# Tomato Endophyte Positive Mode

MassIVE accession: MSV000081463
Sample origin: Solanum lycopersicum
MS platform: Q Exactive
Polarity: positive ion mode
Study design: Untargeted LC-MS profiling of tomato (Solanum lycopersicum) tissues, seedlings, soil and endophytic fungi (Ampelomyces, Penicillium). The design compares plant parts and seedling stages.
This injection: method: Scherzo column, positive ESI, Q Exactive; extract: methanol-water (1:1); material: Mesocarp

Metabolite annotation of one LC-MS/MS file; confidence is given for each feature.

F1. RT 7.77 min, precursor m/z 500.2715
70.066; 9999 [C4H8N+] / 229.155; 8612 [C11H21N2O3+] / 115.087; 1429 [C5H11N2O+] / 132.102; 1407 [C6H14NO2+] / 72.081; 1160 [C4H10N+] / 143.082; 1119 [C6H11N2O2+] / 102.055; 1015 [C4H8NO2+] / 86.097; 831 [C5H12N+] / 84.045; 699 [C4H6NO+] / 177.055; 585 [C10H9O3+] / 169.134; 501 [C9H17N2O+] / 181.097; 494 [C9H13N2O2+] / 209.092; 375 / 201.124; 344 / 84.081; 322 / 178.058; 312
Call: Composition C22H38N5O8+; not identified further. Likely class: Polypeptides.

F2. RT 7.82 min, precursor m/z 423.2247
120.081; 9999 [C8H10N+] / 72.081; 3830 [C4H10N+] / 223.108; 3418 [C11H15N2O3+] / 86.097; 2081 [C5H12N+] / 136.076; 1949 [C8H10NO+] / 70.066; 1428 [C4H8N+] / 173.129; 1368 [C8H17N2O2+] / 221.129; 1147 [C12H17N2O2+] / 128.107; 1114 [C7H14NO+] / 110.071; 951 [C5H8N3+] / 84.045; 922 [C4H6NO+] / 201.124; 802 [C9H17N2O3+] / 144.066; 655 [C6H10NO3+] / 161.092; 588 [C6H13N2O3+] / 132.102; 508 [C6H14NO2+] / 249.124; 477 [C13H17N2O3+] / 183.113; 459 [C9H15N2O2+] / 84.081; 452 [C5H10N+] / 213.123; 440 [C10H17N2O3+] / 204.012; 424 / 247.108; 417 [C13H15N2O3+] / 83.061; 414 [C4H7N2+] / 246.123; 413 [C13H16N3O2+] / 101.071; 402 [C4H9N2O+] / 74.060; 385 / 235.107; 381 / 156.077; 338 / 405.205; 334
Call: Likely formula C20H30N4O6 ([M+H]+, ion C20H31N4O6+).

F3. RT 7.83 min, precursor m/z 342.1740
86.097; 9999 [C5H12N+] / 143.086; 9442 [C11H11+] / 185.133; 8803 [C14H17+] / 203.143; 6865 [C14H19O+] / 116.071; 6352 [C5H10NO2+] / 157.101; 5205 [C12H13+] / 199.181; 3857 / 342.174; 3408 [C17H28NO4S+ (precursor)] / 175.148; 3376 [C13H19+] / 183.117; 3039 [C14H15+] / 131.086; 2959 [C10H11+] / 119.086; 2934 [C9H11+] / 145.101; 2920 [C11H13+] / 221.154; 2600 [C14H21O2+] / 105.070; 2597 [C8H9+] / 217.105; 2372 [C14H17S+] / 201.128; 2235 [C14H17O+] / 70.065; 2069 [C4H8N+] / 155.086; 1963 [C12H11+] / 235.116; 1664 [C14H19OS+] / 147.081; 1516 [C10H11O+] / 129.070; 1506 [C10H9+] / 133.101; 1483 [C10H13+] / 227.176; 1440 / 121.065; 1401 [C8H9O+] / 147.117; 1371 [C11H15+] / 175.112; 1343 [C12H15O+] / 159.117; 1299 [C12H15+]
Call: Best ion formula, uncertain: C17H28NO4S+. This ion alone may not settle the call.

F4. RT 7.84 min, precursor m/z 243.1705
130.086; 9999 [C6H12NO2+] / 86.097; 3144 [C5H12N+] / 70.066; 3042 [C4H8N+] / 243.170; 825 [C12H23N2O3+ (precursor)]
Call: Likely formula C12H22N2O3 ([M+H]+, ion C12H23N2O3+). Likely class: Carboxylic acids and derivatives.

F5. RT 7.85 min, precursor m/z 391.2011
104.053; 9999 [C4H10NS+] / 260.107; 3437 [C10H18N3O3S+] / 149.075; 2929 [C5H13N2OS+] / 86.097; 2342 [C5H12N+] / 242.150; 1451 [C11H20N3O3+] / 84.045; 1410 [C4H6NO+] / 243.080; 1294 [C10H15N2O3S+] / 70.066; 1276 [C4H8N+] / 120.081; 1051 [C8H10N+] / 197.129; 914 [C10H17N2O2+] / 116.071; 848 [C5H10NO2+] / 83.061; 796 [C4H7N2+] / 188.071; 757 [C11H10NO2+] / 243.134; 716 [C11H19N2O4+] / 101.071; 668 [C4H9N2O+] / 72.081; 516 [C4H10N+] / 260.161; 485 [C11H22N3O4+] / 149.023; 463 [C8H5O3+] / 132.102; 456 [C6H14NO2+] / 84.081; 421 [C5H10N+] / 159.092; 348 / 130.086; 336 / 205.098; 321 / 231.113; 317 / 129.066; 313 / 196.144; 309 / 374.175; 303
Call: Likely formula C16H30N4O5S ([M+H]+, ion C16H31N4O5S+).

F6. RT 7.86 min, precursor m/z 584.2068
325.100; 9999 / 147.059; 5629 [C5H11N2OS+] / 231.044; 3728 / 70.066; 3698 [C4H8N+] / 177.033; 2505 / 149.075; 2344 [C5H13N2OS+] / 86.097; 2259 [C5H12N+] / 118.032; 1883 [C4H8NOS+] / 454.143; 1610 [C15H28N5O7S2+] / 437.153; 894 / 84.081; 878 [C5H10N+] / 185.038; 868 / 436.133; 858 / 131.045; 856 [C4H7N2O3+] / 130.032; 768 [C5H8NOS+] / 181.046; 743 / 566.196; 715 [C21H36N5O9S2+ (loss of H2O)] / 110.071; 663 [C5H8N3+] / 84.045; 599 [C4H6NO+] / 130.050; 587 [C5H8NO3+] / 288.065; 529 / 209.005; 513 / 72.081; 510 [C4H10N+] / 169.133; 487 [C9H17N2O+] / 129.102; 477 [C6H13N2O+] / 102.092; 477 [C5H12NO+] / 155.082; 460 [C7H11N2O2+] / 205.047; 438
Call: Likely formula C21H37N5O10S2 ([M+H]+, ion C21H38N5O10S2+).
Candidates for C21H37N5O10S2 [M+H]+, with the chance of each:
CC(C)(CO)C(O)C(=O)NCCC(=O)NCCSSCC(NC(=O)CCC(N)C(=O)O)C(=O)NCC(=O)O (in silico) 0.23
not listed 0.77

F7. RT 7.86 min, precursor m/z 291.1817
147.044; 9999 [C9H7O2+] / 291.181; 5961 [C15H23N4O2+ (precursor)] / 218.118; 1994 [C13H16NO2+ (loss of C2H7N3)] / 128.118; 1958 [C6H14N3+] / 217.134; 1631 [C13H17N2O+ (loss of C2H6N2O)] / 132.084; 1231 / 129.102; 942 [C6H13N2O+] / 84.081; 926 [C5H10N+] / 72.081; 906 [C4H10N+] / 274.155; 828 [C15H20N3O2+ (loss of NH3)] / 114.103; 724 [C5H12N3+] / 235.145; 669 [C13H19N2O2+ (loss of C2H4N2)] / 119.049; 595 [C8H7O+] / 70.066; 576 [C4H8N+] / 260.139; 500 [C14H18N3O2+ (loss of CH5N)] / 86.097; 445 [C5H12N+] / 120.081; 373 / 160.076; 339
Call: Likely formula C15H22N4O2 ([M+H]+, ion C15H23N4O2+). Likely class: Cinnamic acids and derivatives.
Candidates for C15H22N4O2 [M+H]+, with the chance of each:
CNC(=N)NCCCCNC(=O)C=Cc1ccc(O)cc1 (in silico) 0.16
N=C(N)NCCCCCNC(=O)C=Cc1ccc(O)cc1 (in silico) 0.03
not listed 0.81

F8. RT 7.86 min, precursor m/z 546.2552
142.087; 9999 [C7H12NO2+] / 161.096; 9647 [C11H13O+] / 165.091; 9384 [C10H13O2+] / 137.096; 6103 [C9H13O+] / 207.102; 5991 [C12H15O3+] / 160.097; 3918 [C7H14NO3+] / 125.060; 3825 [C7H9O2+] / 546.255; 3430 [C25H40NO12+ (precursor)] / 109.101; 2175 [C8H13+] / 225.113; 1681 [C12H17O4+] / 147.081; 1680 [C10H11O+] / 107.049; 1598 [C7H7O+] / 189.091; 1532 [C12H13O2+] / 70.066; 1283 [C4H8N+] / 387.166; 1283 [C18H27O9+] / 98.060; 1265 [C5H8NO+] / 79.055; 1249 [C6H7+] / 369.155; 1155 [C18H25O8+] / 143.086; 1057 [C11H11+] / 81.034; 1019 [C5H5O+] / 179.107; 954 [C11H15O2+] / 86.097; 923 [C5H12N+] / 72.081; 810 [C4H10N+] / 528.243; 804 [C25H38NO11+ (loss of H2O)] / 133.101; 782 [C10H13+] / 99.044; 635 [C5H7O2+] / 109.028; 612 [C6H5O2+] / 119.086; 504 [C9H11+]
Call: Composition C25H40NO12+; not identified further.

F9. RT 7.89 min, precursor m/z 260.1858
260.186; 9999 [C13H26NO4+ (precursor)] / 216.160; 5107 [C11H22NO3+ (loss of C2H4O)] / 198.149; 5053 [C11H20NO2+ (loss of C2H6O2)] / 98.060; 3554 [C5H8NO+] / 87.044; 3440 [C4H7O2+] / 86.060; 3254 [C4H8NO+] / 224.165; 1621 [C13H22NO2+ (loss of 2 H2O)] / 242.175; 1103 [C13H24NO3+ (loss of H2O)] / 156.139; 1062 [C9H18NO+] / 183.117; 893 / 130.123; 776 [C7H16NO+] / 84.081; 702 [C5H10N+] / 196.170; 699 [C12H22NO+ (loss of CH2O2 + H2O)] / 70.065; 677 [C4H8N+] / 86.097; 593 [C5H12N+] / 201.128; 565 / 95.086; 550 [C7H11+] / 120.081; 425 [C8H10N+] / 174.149; 330 [C9H20NO2+ (loss of C4H6O2)] / 129.102; 321 / 105.070; 319 [C8H9+] / 84.045; 302 [C4H6NO+] / 155.085; 292 / 168.094; 288 / 143.085; 273 [C11H11+] / 139.112; 271 [C9H15O+] / 81.070; 238 [C6H9+] / 174.128; 235 [C12H16N+ (loss of CH10O4)]
Call: Composition C13H26NO4+; not identified further.

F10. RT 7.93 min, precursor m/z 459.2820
86.097; 9999 [C5H12N+] / 72.081; 5268 [C4H10N+] / 185.165; 2685 [C10H21N2O+] / 70.066; 2666 [C4H8N+] / 213.160; 2220 [C11H21N2O2+] / 247.129; 1948 [C10H19N2O5+] / 199.181; 1191 [C11H23N2O+] / 227.176; 838 [C12H23N2O2+] / 233.113; 788 [C9H17N2O5+] / 120.081; 639 [C8H10N+] / 148.061; 617 [C5H10NO4+] / 372.131; 578 / 229.155; 446 [C11H21N2O3+] / 84.045; 410 [C4H6NO+] / 84.081; 359 / 87.100; 307 / 136.076; 301
Call: Likely formula C21H38N4O7 ([M+H]+, ion C21H39N4O7+). Likely class: Polypeptides.

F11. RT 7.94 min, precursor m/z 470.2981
70.066; 9999 [C4H8N+] / 229.155; 8774 [C11H21N2O3+] / 72.081; 1899 [C4H10N+] / 171.113; 1593 [C8H15N2O2+] / 183.150; 1246 [C10H19N2O+] / 143.118; 1061 [C7H15N2O+] / 86.097; 982 [C5H12N+] / 211.144; 925 [C11H19N2O2+] / 300.192; 921 [C14H26N3O4+] / 147.077; 704 [C5H11N2O3+] / 169.097; 583 [C8H13N2O2+] / 132.102; 558 [C6H14NO2+] / 141.102; 557 [C7H13N2O+] / 260.161; 546 [C11H22N3O4+] / 169.134; 378
Call: Likely formula C22H39N5O6 ([M+H]+, ion C22H40N5O6+).

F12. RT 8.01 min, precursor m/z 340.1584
132.012; 9999 [C4H6NO2S+] / 322.147; 7055 [C17H24NO3S+ (loss of H2O)] / 340.158; 6254 [C17H26NO4S+ (precursor)] / 151.112; 5805 [C10H15O+] / 86.006; 4963 [C3H4NS+] / 83.086; 2956 [C6H11+] / 88.039; 2348 [C3H6NO2+] / 133.101; 2318 [C10H13+] / 81.034; 2134 [C5H5O+] / 105.070; 1847 [C8H9+] / 91.054; 1733 [C7H7+] / 304.136; 1556 [C17H22NO2S+ (loss of 2 H2O)] / 123.026; 1521 [C7H7S+] / 150.037; 1312 [C8H8NS+] / 126.037; 1248 [C6H8NS+] / 196.043; 1115 [C9H10NO2S+] / 79.054; 1093 [C6H7+] / 93.070; 1037 [C7H9+] / 208.043; 1025 [C10H10NO2S+] / 81.070; 1009 [C6H9+] / 117.070; 990 [C9H9+] / 162.038; 989 [C9H8NS+] / 172.043; 981 [C7H10NO2S+] / 112.022; 937 [C5H6NS+] / 188.053; 842 / 174.022; 841 [C6H8NO3S+] / 130.065; 803 [C9H8N+] / 156.011; 789 [C6H6NO2S+]
Call: Best ion formula, uncertain: C17H26NO4S+.
